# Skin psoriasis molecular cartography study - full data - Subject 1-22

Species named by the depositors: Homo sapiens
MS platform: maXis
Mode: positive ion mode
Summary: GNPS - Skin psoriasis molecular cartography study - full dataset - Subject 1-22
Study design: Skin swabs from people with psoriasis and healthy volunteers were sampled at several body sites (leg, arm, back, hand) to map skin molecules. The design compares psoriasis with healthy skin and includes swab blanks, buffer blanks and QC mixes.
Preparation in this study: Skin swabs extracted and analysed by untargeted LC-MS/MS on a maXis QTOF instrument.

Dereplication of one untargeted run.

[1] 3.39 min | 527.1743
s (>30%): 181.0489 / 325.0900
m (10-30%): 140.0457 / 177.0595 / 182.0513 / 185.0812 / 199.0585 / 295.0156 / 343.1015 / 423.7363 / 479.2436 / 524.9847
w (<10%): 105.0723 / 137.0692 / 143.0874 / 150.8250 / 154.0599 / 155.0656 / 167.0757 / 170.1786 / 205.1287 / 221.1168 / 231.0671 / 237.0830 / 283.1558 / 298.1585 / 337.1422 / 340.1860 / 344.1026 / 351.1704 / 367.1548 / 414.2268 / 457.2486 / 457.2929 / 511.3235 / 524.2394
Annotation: Composition C24H31O13+; not identified further.
Peaks:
140.0457 = C7H8O3+•
181.0489 = C9H9O4+
185.0812 = C9H13O4+
199.0585 = C9H11O5+
221.1168 = C13H17O3+
283.1558 = C15H23O5+
325.0900 = C15H17O8+
337.1422 = C21H21O4+
343.1015 = C15H19O9+
367.1548 = C22H23O5+

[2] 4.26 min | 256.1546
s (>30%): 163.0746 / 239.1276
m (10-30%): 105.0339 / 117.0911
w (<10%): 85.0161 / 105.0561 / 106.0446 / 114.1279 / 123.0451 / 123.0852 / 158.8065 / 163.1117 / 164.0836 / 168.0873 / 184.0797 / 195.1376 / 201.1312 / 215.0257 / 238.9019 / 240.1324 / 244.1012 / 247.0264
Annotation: Likely formula C13H18O4 ([M+NH4]+, ion C13H22NO4+). Likely class: Benzene and substituted derivatives.
Peaks:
105.0339 = C7H5O+
117.0911 = C6H13O2+
123.0451 = C7H7O2+
163.0746 = C10H11O2+
163.1117 = C11H15O+
195.1376 = C12H19O2+
239.1276 = C13H19O4+

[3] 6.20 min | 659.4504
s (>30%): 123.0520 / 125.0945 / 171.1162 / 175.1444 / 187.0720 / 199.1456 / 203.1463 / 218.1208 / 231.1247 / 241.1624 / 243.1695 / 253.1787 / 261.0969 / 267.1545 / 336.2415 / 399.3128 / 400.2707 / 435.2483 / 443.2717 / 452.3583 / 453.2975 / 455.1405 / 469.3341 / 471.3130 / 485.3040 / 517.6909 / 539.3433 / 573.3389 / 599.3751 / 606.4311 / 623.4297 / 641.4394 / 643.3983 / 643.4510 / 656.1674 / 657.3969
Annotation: Formula only (level 4): C33H55FN10O3, [M+H]+.
Peaks:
171.1162 = C13H15+
175.1444 = C8H19N2O2+
187.0720 = C8H7N6+
218.1208 = C13H15FN2+•
435.2483 = C21H32FN6O3+
539.3433 = C28H43N8O3+
573.3389 = C27H42FN10O3+
606.4311 = C33H51FN10+•
623.4297 = C33H52FN10O+
641.4394 = C33H54FN10O2+

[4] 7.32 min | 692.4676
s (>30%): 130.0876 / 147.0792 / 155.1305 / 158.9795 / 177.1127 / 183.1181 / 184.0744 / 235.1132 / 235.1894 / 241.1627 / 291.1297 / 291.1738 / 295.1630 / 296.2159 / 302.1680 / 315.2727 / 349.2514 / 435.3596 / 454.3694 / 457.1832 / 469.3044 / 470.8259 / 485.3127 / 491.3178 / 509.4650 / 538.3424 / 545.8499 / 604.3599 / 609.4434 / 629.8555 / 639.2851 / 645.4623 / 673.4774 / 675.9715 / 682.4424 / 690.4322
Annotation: Level 4: C39H67NO7P+.
Peaks:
147.0792 = C10H11O+
235.1132 = C17H15O+
235.1894 = C12H27O4+
454.3694 = C30H48NO2+
469.3044 = C26H46O5P+
491.3178 = C28H46NO4P+•
538.3424 = C30H51O6P+•

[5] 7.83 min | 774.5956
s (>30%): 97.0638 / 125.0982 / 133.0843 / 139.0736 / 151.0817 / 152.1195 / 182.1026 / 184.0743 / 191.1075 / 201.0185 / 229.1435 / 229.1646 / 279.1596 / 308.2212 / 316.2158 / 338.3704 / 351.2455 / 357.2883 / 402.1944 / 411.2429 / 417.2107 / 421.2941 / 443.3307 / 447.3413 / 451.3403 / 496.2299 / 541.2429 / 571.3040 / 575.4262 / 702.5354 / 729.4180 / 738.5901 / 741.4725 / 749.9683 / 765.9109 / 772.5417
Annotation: [M+H]+ of PC 35:1, C43H84NO8P (rule-based lipid annotation).
Peaks:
97.0638 = C6H9O+
182.1026 = C6H16NO5+
191.1075 = C12H15O2+
229.1435 = C12H21O4+
279.1596 = C16H23O4+
308.2212 = C18H30NO3+
421.2941 = C25H41O5+
443.3307 = C25H48O4P+
451.3403 = C27H47O5+
702.5354 = C43H75O5P+•

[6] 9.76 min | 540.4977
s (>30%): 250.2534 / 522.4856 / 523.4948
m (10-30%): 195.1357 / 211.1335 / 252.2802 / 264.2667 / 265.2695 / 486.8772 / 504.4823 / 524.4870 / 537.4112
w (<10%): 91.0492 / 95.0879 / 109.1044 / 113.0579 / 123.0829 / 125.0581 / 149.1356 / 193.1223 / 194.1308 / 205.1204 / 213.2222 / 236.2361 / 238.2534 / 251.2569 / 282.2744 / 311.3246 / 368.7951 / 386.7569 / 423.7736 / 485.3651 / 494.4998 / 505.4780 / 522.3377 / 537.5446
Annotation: Composition C33H66NO4+; not identified further.
Peaks:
193.1223 = C12H17O2+
211.1335 = C12H19O3+
213.2222 = C14H29O+
236.2361 = C16H30N+
238.2534 = C16H32N+
250.2534 = C17H32N+
264.2667 = C18H34N+
522.4856 = C33H64NO3+
